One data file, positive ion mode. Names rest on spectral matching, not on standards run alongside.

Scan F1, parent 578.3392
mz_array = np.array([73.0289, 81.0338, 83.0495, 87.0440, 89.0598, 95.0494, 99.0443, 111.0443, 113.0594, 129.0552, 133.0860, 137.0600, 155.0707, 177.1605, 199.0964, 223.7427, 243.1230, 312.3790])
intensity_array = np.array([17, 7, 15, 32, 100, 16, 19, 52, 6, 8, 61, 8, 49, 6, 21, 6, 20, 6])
label = ["C3H5O2+", "C5H5O+", "C5H7O+", "C4H7O2+", "C4H9O2+", "C6H7O+", "C5H7O2+", "C6H7O2+", "C6H9O2+", "C6H9O3+", "C6H13O3+", "C8H9O2+", "C8H11O3+", "", "C10H15O4+", "", "C12H19O5+", ""]
Annotation: Likely formula C24H48O14 ([M+NH4]+, ion C24H52NO14+). Class: Organooxygen compounds. RT = 2.3 min

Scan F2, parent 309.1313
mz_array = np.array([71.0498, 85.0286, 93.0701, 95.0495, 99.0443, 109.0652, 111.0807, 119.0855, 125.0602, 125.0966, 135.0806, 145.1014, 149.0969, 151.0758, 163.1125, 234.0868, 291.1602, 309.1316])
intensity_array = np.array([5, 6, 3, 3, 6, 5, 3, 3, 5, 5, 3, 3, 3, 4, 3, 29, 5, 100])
label = ["C4H7O+", "C4H5O2+", "C7H9+", "C6H7O+", "C5H7O2+", "C7H9O+", "C7H11O+", "C9H11+", "C7H9O2+", "C8H13O+", "C9H11O+", "C11H13+", "C10H13O+", "C9H11O2+", "C11H15O+", "C11H15NaO4+•", "", "precursor"]
Annotation: Likely formula C14H22O6 ([M+Na]+, ion C14H22NaO6+). RT = 2.6 min.
Possible structures for C14H22O6 [M+Na]+ (probability): COc1cc(CCCO)cc(OC)c1OC(CO)CO, p=52%; not listed, p=48%

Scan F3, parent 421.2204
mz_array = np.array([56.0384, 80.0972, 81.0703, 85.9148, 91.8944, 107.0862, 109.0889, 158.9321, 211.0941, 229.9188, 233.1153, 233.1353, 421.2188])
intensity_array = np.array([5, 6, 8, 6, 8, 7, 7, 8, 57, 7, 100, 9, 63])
label = ["", "", "C6H9+", "", "", "C8H11+", "", "", "C9H16NaO4+", "", "C12H18NaO3+", "", "precursor"]
Annotation: Likely formula C21H34O7 ([M+Na]+, ion C21H34NaO7+). RT = 4.2 min

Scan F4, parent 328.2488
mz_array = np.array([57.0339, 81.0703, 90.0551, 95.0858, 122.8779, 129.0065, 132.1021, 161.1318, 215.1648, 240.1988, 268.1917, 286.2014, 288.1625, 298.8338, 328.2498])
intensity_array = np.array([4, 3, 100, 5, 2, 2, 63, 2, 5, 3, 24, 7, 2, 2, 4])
label = ["", "", "C3H8NO2+", "C7H11+", "", "", "C6H14NO2+", "", "C12H23O3+", "", "C15H26NO3+", "C15H28NO4+", "", "", "precursor"]
Annotation: Likely formula C18H33NO4 ([M+H]+, ion C18H34NO4+). Class: Carboxylic acids and derivatives. RT = 4.8 min

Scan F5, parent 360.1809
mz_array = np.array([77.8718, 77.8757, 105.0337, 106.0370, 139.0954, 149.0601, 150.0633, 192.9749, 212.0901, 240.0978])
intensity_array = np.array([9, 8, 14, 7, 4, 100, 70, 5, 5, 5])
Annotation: Unknown. RT = 5.0 min

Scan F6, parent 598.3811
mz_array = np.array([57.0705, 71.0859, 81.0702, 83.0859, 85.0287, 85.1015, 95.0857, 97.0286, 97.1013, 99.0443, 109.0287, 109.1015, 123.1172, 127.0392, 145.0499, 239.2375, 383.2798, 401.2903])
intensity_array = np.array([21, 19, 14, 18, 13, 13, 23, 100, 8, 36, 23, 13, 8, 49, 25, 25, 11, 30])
label = ["C4H9+", "C5H11+", "C6H9+", "C6H11+", "C4H5O2+", "C6H13+", "C7H11+", "C5H5O2+", "C7H13+", "C5H7O2+", "C6H5O2+", "C8H13+", "C9H15+", "C6H7O3+", "C6H9O4+", "C16H31O+", "", "C22H41O6+"]
Annotation: Likely formula C28H52O12 ([M+NH4]+, ion C28H56NO12+). RT = 5.3 min

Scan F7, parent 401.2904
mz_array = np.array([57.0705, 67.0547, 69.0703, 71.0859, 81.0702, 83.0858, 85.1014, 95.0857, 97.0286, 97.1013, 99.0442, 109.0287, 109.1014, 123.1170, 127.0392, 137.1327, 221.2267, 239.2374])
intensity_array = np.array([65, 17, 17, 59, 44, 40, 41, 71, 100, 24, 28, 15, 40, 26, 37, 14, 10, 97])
label = ["C4H9+", "C5H7+", "C5H9+", "C5H11+", "C6H9+", "C6H11+", "C6H13+", "C7H11+", "C5H5O2+", "C7H13+", "C5H7O2+", "C6H5O2+", "C8H13+", "C9H15+", "C6H7O3+", "C10H17+", "C16H29+", "C16H31O+"]
Annotation: Ion formula C22H41O6+; adduct and structure open. RT = 5.3 min

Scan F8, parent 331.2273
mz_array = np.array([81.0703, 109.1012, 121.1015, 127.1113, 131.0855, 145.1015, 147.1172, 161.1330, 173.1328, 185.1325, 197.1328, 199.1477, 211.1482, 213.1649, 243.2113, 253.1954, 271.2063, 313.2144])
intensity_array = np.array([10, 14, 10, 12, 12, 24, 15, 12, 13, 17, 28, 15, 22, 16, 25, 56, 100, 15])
label = ["C6H9+", "C8H13+", "C9H13+", "C8H15O+", "C10H11+", "C11H13+", "C11H15+", "C12H17+", "C13H17+", "C14H17+", "C15H17+", "C15H19+", "C16H19+", "C16H21+", "C18H27+", "C19H25+", "C19H27O+", ""]
Annotation: Ion formula C21H31O3+; adduct and structure open. RT = 5.3 min

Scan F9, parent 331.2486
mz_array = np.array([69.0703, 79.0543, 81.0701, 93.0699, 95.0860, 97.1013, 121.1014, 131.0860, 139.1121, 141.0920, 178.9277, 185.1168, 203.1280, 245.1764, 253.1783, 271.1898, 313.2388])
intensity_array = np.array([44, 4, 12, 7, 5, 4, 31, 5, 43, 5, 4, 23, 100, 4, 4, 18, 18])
label = ["C5H9+", "", "C6H9+", "C7H9+", "C7H11+", "C7H13+", "C9H13+", "C10H11+", "C9H15O+", "C8H13O2+", "", "C10H17O3+", "C10H19O4+", "", "", "C15H27O4+", "C18H33O4+"]
Annotation: Likely formula C18H34O5 ([M+H]+, ion C18H35O5+). Class: Fatty Acyls. RT = 5.4 min

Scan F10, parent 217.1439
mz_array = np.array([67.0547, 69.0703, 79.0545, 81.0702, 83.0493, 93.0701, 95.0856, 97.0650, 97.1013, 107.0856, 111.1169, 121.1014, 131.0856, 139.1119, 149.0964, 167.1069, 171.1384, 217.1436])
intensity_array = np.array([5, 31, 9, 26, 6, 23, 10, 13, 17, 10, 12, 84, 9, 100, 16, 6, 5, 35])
label = ["C5H7+", "C5H9+", "C6H7+", "C6H9+", "C5H7O+", "C7H9+", "C7H11+", "C6H9O+", "C7H13+", "C8H11+", "C8H15+", "C9H13+", "C10H11+", "C9H15O+", "C10H13O+", "C10H15O2+", "C10H19O2+", "precursor"]
Annotation: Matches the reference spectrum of 10-Methoxy-10-oxodecanoic acid. Formula C11H20O4, ion [M+H]+, structure COC(=O)CCCCCCCCC(=O)O. Compound class: Hydroxy acids and derivatives. RT = 5.4 min

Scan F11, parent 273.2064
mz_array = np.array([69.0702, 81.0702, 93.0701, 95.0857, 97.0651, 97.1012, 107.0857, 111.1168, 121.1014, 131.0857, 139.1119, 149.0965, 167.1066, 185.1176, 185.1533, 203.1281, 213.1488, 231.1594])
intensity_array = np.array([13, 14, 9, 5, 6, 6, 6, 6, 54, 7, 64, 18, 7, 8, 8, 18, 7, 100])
label = ["C5H9+", "C6H9+", "C7H9+", "C7H11+", "C6H9O+", "C7H13+", "C8H11+", "C8H15+", "C9H13+", "C10H11+", "C9H15O+", "C10H13O+", "", "C10H17O3+", "C11H21O2+", "C10H19O4+", "C12H21O3+", "C12H23O4+"]
Annotation: Likely formula C15H28O4 ([M+H]+, ion C15H29O4+). Class: Fatty Acyls. RT = 5.7 min.
Possible structures for C15H28O4 [M+H]+ (probability): 10-O-butyl 1-O-methyl decanedioate, CCCCOC(=O)CCCCCCCCC(=O)OC, p=48%; not listed, p=52%

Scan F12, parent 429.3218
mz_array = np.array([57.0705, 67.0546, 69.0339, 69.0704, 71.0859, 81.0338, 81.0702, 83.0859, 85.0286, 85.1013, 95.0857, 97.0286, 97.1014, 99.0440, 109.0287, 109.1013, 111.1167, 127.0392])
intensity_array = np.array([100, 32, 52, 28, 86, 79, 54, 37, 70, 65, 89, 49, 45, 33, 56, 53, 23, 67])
label = ["C4H9+", "C5H7+", "C4H5O+", "C5H9+", "C5H11+", "C5H5O+", "C6H9+", "C6H11+", "C4H5O2+", "C6H13+", "C7H11+", "C5H5O2+", "C7H13+", "C5H7O2+", "C6H5O2+", "C8H13+", "C8H15+", "C6H7O3+"]
Annotation: Ion formula C24H45O6+; adduct and structure open. RT = 5.7 min

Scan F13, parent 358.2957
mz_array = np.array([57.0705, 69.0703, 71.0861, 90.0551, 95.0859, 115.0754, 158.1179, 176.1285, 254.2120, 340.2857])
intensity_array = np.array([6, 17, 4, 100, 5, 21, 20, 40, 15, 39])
label = ["C4H9+", "C5H9+", "", "C3H8NO2+", "C7H11+", "C6H11O2+", "C8H16NO2+", "C8H18NO3+", "C15H28NO2+", "C20H38NO3+"]
Annotation: Ion formula C20H40NO4+; adduct and structure open. Class: Carboxylic acids and derivatives. RT = 5.8 min

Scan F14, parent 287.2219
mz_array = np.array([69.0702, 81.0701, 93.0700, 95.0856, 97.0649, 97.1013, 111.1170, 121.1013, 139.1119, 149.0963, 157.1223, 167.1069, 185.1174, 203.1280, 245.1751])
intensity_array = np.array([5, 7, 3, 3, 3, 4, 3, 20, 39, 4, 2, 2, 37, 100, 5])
label = ["C5H9+", "C6H9+", "", "", "", "", "", "C9H13+", "C9H15O+", "C10H13O+", "", "", "C10H17O3+", "C10H19O4+", "C13H25O4+"]
Annotation: Likely formula C16H30O4 ([M+H]+, ion C16H31O4+). RT = 6.0 min.
Possible structures for C16H30O4 [M+H]+ (probability): Diisopropyl sebacate, CC(C)OC(=O)CCCCCCCCC(=O)OC(C)C, p=30%; not listed, p=70%

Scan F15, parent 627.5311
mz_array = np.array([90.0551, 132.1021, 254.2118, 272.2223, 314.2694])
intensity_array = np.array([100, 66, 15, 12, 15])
label = ["C3H8NO2+", "C6H14NO2+", "C15H28NO2+", "C15H30NO3+", "C18H36NO3+"]
Annotation: Ion formula C36H71N2O6+; adduct and structure open. Class: Carboxylic acids and derivatives. RT = 6.2 min.
Possible structures for C18H35NO3 [2M+H]+ (probability): propan-2-yl 2-[dodecanoyl(methyl)amino]acetate, CCCCCCCCCCCC(=O)N(C)CC(=O)OC(C)C, p=30%; propan-2-yl (2S)-2-(dodecanoylamino)propanoate, CCCCCCCCCCCC(=O)NC(C)C(=O)OC(C)C, p=8%; propyl 2-[dodecanoyl(methyl)amino]acetate, CCCCCCCCCCCC(=O)N(C)CC(=O)OCCC, p=4%; not listed, p=58%

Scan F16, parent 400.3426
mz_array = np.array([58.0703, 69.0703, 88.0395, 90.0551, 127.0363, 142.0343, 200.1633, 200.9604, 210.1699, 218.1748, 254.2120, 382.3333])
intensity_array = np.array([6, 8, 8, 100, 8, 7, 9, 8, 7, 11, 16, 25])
label = ["", "C5H9+", "C3H6NO2+", "C3H8NO2+", "", "", "", "", "", "C11H24NO3+", "C15H28NO2+", "C23H44NO3+"]
Annotation: Ion formula C23H46NO4+; adduct and structure open. Class: Carboxylic acids and derivatives. RT = 6.6 min

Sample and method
Organism: Homo sapiens
Acquired on: Q Exactive
Study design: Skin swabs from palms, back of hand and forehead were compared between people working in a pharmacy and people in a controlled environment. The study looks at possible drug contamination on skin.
Material: skin swab
Title: Pharm vs Control Skin study
Accession: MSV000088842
